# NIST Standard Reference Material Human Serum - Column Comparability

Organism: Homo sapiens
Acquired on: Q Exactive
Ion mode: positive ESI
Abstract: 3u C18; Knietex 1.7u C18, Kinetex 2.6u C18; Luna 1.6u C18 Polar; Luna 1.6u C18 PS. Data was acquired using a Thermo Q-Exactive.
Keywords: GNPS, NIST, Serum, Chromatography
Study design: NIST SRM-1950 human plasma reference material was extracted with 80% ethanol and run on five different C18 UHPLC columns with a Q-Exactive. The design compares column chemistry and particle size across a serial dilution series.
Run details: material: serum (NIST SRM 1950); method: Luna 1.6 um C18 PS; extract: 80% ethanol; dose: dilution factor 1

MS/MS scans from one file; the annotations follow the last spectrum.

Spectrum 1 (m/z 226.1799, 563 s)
  67.0545(37) C5H7+
  79.0543(20) C6H7+
  81.0699(100) C6H9+
  83.0855(21) C6H11+
  90.9765(34)
  93.0698(40) C7H9+
  95.0854(95) C7H11+
  107.0854(63) C8H11+
  117.9796(45)
  121.1011(23) C9H13+
  131.0854(46) C10H11+ loss of C3H13NO2
  149.1323(25) C11H17+ loss of C2H7NO2
  161.9694(53)
  163.1480(32) C12H19+ loss of CH5NO2
  173.1323(97) C13H17+ loss of 2 H2O + NH3
  191.1428(24) C13H19O+ loss of H2O + NH3
  209.1534(26) C13H21O2+ loss of NH3
  226.1799(33) precursor
Spectrum 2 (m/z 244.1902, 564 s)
  55.0547(24) C4H7+
  67.0544(34) C5H7+
  69.0700(33) C5H9+
  81.0700(100) C6H9+
  83.0856(49) C6H11+
  93.0696(35) C7H9+
  95.0853(63) C7H11+
  97.1012(44) C7H13+
  107.0855(47) C8H11+
  111.0805(24) C7H11O+
  121.1008(43) C9H13+
  131.0856(24) C10H11+
  133.1010(34)
  163.1480(72) C12H19+ loss of CH7NO3
  173.1324(45) C13H17+ loss of H9NO3
  181.1578(32) C12H21O+ loss of CH5NO2
  209.1533(52) C13H21O2+ loss of H2O + NH3
  226.1800(67) C13H24NO2+ loss of H2O
Spectrum 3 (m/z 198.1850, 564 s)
  55.0547(31) C4H7+
  69.0702(38) C5H9+
  74.0966(51) C4H12N+
  81.0698(27) C6H9+
  83.0856(49) C6H11+
  95.0854(26) C7H11+
  97.0648(14) C6H9O+
  97.1012(40) C7H13+
  100.0757(39) C5H10NO+ loss of C7H14
  107.0855(32) C8H11+ loss of C4H13NO
  115.9639(66)
  121.1011(23) C9H13+ loss of C3H11NO
  128.1067(32) C7H14NO+ loss of C5H10
  133.9743(36)
  158.1539(100) C9H20NO+ loss of C3H4
  163.1478(60) C12H19+ loss of H2O + NH3
  181.1589(28) C12H21O+ loss of NH3
  198.1850(52) precursor
Spectrum 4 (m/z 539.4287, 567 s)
  55.0547(55) C4H7+
  57.0704(40) C4H9+
  67.0544(47) C5H7+
  69.0701(83) C5H9+
  81.0700(89) C6H9+
  83.0856(72) C6H11+
  95.0853(83) C7H11+
  97.1011(82) C7H13+
  101.0597(100) C5H9O2+
  109.1010(57) C8H13+
  111.0444(51) C6H7O2+
  129.0545(62) C6H9O3+
  147.0650(36) C6H11O4+
  283.2628(65) C18H35O2+
  284.2652(35)
  343.2622(45)
  391.3544(42)
  503.4098(49) C32H55O4+ loss of 2 H2O
Spectrum 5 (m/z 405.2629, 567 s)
  57.0340(16) C3H5O+
  57.0704(5) C4H9+
  67.0545(9) C5H7+
  71.0858(13) C5H11+
  81.0702(4)
  95.0854(4)
  109.1012(12) C8H13+
  127.1117(32) C8H15O+
  149.0232(100) C8H5O3+
  150.0259(3)
  167.0338(14) C8H7O4+
  384.7713(3)
Spectrum 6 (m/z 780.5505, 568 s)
  57.0703(6) C4H9+
  67.0545(8) C5H7+
  69.0701(3)
  71.0731(4)
  71.0857(6) C5H11+
  81.0699(10) C6H9+
  83.0855(4)
  85.1012(4)
  86.0964(48) C5H12N+
  95.0854(12) C7H11+
  109.1011(5) C8H13+
  146.9816(100) C2H5NaO4P+
  184.0731(23)
  575.5029(10)
  597.4847(30)
  598.4886(6)
  721.4768(14) C39H71NaO8P+ loss of C3H9N
  780.5508(11) precursor
Spectrum 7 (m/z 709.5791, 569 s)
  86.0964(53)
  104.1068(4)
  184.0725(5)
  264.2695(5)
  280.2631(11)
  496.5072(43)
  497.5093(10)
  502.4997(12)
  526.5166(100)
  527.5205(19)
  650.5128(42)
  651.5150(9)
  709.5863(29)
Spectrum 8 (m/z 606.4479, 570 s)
  60.0812(6) C3H10N+
  86.0964(16) C5H12N+
  104.1068(84) C5H14NO+
  124.9998(6) C2H6O4P+
  184.0732(100) C5H15NO4P+
  588.4437(4)
  606.4526(16) precursor
Spectrum 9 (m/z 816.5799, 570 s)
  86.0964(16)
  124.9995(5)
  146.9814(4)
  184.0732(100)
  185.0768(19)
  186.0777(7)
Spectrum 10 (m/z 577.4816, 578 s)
  67.0545(20) C5H7+
  69.0701(42) C5H9+
  81.0699(56) C6H9+
  83.0857(33) C6H11+
  91.0542(13) C7H7+
  95.0855(29) C7H11+
  97.1010(29) C7H13+
  105.0698(26) C8H9+
  107.0855(14) C8H11+
  109.1010(23) C8H13+
  111.1168(17) C8H15+
  119.0853(24) C9H11+
  121.1011(31) C9H13+
  123.1166(41) C9H15+
  147.1166(100) C11H15+
  165.1272(58) C11H17O+
  559.4719(12) C36H63O4+ loss of H2O
  577.4856(31) precursor
Spectrum 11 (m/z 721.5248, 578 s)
  86.0965(22) C5H12N+
  146.9818(11) C2H5NaO4P+
  184.0732(100)
  185.0768(18)
  538.4595(21)
  662.4504(12) C36H66NNaO6P+ loss of C3H9N
Spectrum 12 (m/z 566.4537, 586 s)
  60.0811(4) C3H10N+
  86.0964(11) C5H12N+
  104.1068(100) C5H14NO+
  125.0000(6) C2H6O4P+
  184.0732(17) C5H15NO4P+
  282.2772(13)
  283.2812(7)
  299.3020(3)
  309.3259(5)
  310.3085(13)
  311.3131(4)
  566.4532(21) precursor
Spectrum 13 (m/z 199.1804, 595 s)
  74.0966(40) C4H12N+
  90.9769(3)
  100.0757(17) C5H10NO+ loss of C6H13N
  102.0912(6) C5H12NO+ loss of C6H11N
  107.0486(3)
  117.9594(6)
  128.9506(8)
  135.9700(5)
  141.1087(3)
  146.9611(6)
  158.1539(100) C9H20NO+ loss of C2H3N
  159.1581(4)
  184.0997(3)
  199.1803(18) precursor
Spectrum 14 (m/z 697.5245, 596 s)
  71.0732(4)
  86.0964(56) C5H12N+
  146.9816(50) C2H5NaO4P+
  474.4676(5) C32H60NO+
  514.4587(100) C32H61NNaO2+
  515.4624(20)
  638.4515(61) C34H66NNaO6P+ loss of C3H9N
  639.4550(13)
  697.5252(20) precursor
Spectrum 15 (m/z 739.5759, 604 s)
  55.0266(6)
  67.0547(6) C5H7+
  81.0697(9) C6H9+
  86.0964(100) C5H12N+
  96.9918(6)
  146.9814(84) C2H5NaO4P+
  184.0738(55)
  331.1010(10)
  556.5071(98)
  599.4920(8)
  680.5006(64) C37H72NNaO6P+ loss of C3H9N
  739.5650(29) precursor
Spectrum 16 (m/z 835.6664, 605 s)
  71.0731(4)
  83.0154(3)
  86.0964(81) C5H12N+
  95.0848(4)
  114.1542(3)
  146.9816(69) C2H5NaO4P+
  184.0731(100)
  312.2479(3)
  504.1182(3)
  652.6022(60)
  653.6074(7)
  776.5905(37) C44H84NNaO6P+ loss of C3H9N
  777.5732(5)
  835.6636(13) precursor
Spectrum 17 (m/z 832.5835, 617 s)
  86.0964(20) C5H12N+
  146.9817(16)
  184.0733(100) C5H15NO4P+
  649.5140(7) C36H74O7P+
Spectrum 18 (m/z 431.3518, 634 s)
  57.0703(12) C4H9+
  69.0702(9) C5H9+
  81.0694(7) C6H9+
  89.0598(7)
  90.9786(7)
  151.0748(12) C9H11O2+
  165.0906(10) C10H13O2+
  167.0704(100) C9H11O3+
  207.1012(11) C12H15O3+
  248.1380(7)
  377.1898(7)
  431.3499(44) precursor
Spectrum 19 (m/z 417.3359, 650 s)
  57.0705(5) C4H9+
  69.0701(4)
  71.0858(8) C5H11+
  79.9254(3)
  80.9909(4)
  83.0854(5) C6H11+
  85.1010(5) C6H13+
  111.1171(4) C8H15+
  151.0755(15) C9H11O2+
  153.0546(100) C8H9O3+
  165.0544(6) C9H9O3+
  165.7919(3)
  167.0701(4) C9H11O3+
  179.0703(9) C10H11O3+
  193.0856(15) C11H13O3+
  207.1012(7) C12H15O3+
Spectrum 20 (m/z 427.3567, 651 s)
  55.0547(5) C4H7+
  57.0702(4) C4H9+
  69.0701(25) C5H9+
  81.0697(5) C6H9+
  83.0856(14) C6H11+
  97.1009(6) C7H13+
  111.1167(3)
  149.0963(7) C10H13O+
  163.1109(3)
  165.0909(100) C10H13O2+
  175.1111(4)
  191.1069(13) C12H15O2+
  203.1068(5) C13H15O2+
  205.1225(14) C13H17O2+
  427.3550(11) precursor

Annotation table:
1 (226.1799): Composition C13H24NO2+; not identified further. Confidence 1.00.
2 (244.1902): Level 3: related to the [M+H]+ ion of Brassylic acid, O=C(O)CCCCCCCCCCCC(=O)O, with +HN -O (-0.9840 Da). Ion C13H26NO3+, neutral C13H25NO3. Suggests O replaced by NH (such as acid to amide). The formula is firmer than the structure.
3 (198.1850): Composition C12H24NO+; not identified further. May be an in-source fragment.
4 (539.4287): Best formula C32H58O6 as [M+H]+; not identified further.
5 (405.2629): Ion C24H37O5+, likely [M+H]+ of C24H36O5; structure open. Class: Benzene and substituted derivatives. Confidence 0.70.
6 (780.5505): Composition C42H80NNaO8P+; not identified further. Class: Glycerophospholipids.
7 (709.5791): No annotation.
8 (606.4479): LPC 24:1, C32H64NO7P, [M+H]+; lysophosphatidylcholine by its class-specific fragments.
9 (816.5799): No annotation.
10 (577.4816): Ion formula probably C36H65O5+. Another ion of the same compound would help confirm this. Confidence 0.84.
11 (721.5248): Composition C39H75N2NaO6P+; not identified further. Class: Sphingolipids. Confidence 0.98.
12 (566.4537): Ion C30H65NO6P+, likely [M+H]+ of C30H64NO6P; structure open. Class: Glycerophospholipids.
13 (199.1804): Composition C11H23N2O+; not identified further. Class: Organic carbonic acids and derivatives.
14 (697.5245): Composition C37H75N2NaO6P+; not identified further. Class: Sphingolipids.
15 (739.5759): Ion C40H81N2NaO6P+, likely [M+Na]+ of C40H81N2O6P; structure open. Class: Sphingolipids.
16 (835.6664): Composition C47H93N2NaO6P+; not identified further. Class: Sphingolipids.
17 (832.5835): Ion C48H83NO8P+, likely [M+H]+ of C48H82NO8P; structure open. Class: Glycerophospholipids. Confidence 0.98.
18 (431.3518): Ion formula probably C28H47O3+. Confidence 0.68.
19 (417.3359): Composition C27H45O3+; not identified further. Confidence 1.00.
20 (427.3567): Composition C29H47O2+; not identified further. Class: Prenol lipids. Confidence 0.99.
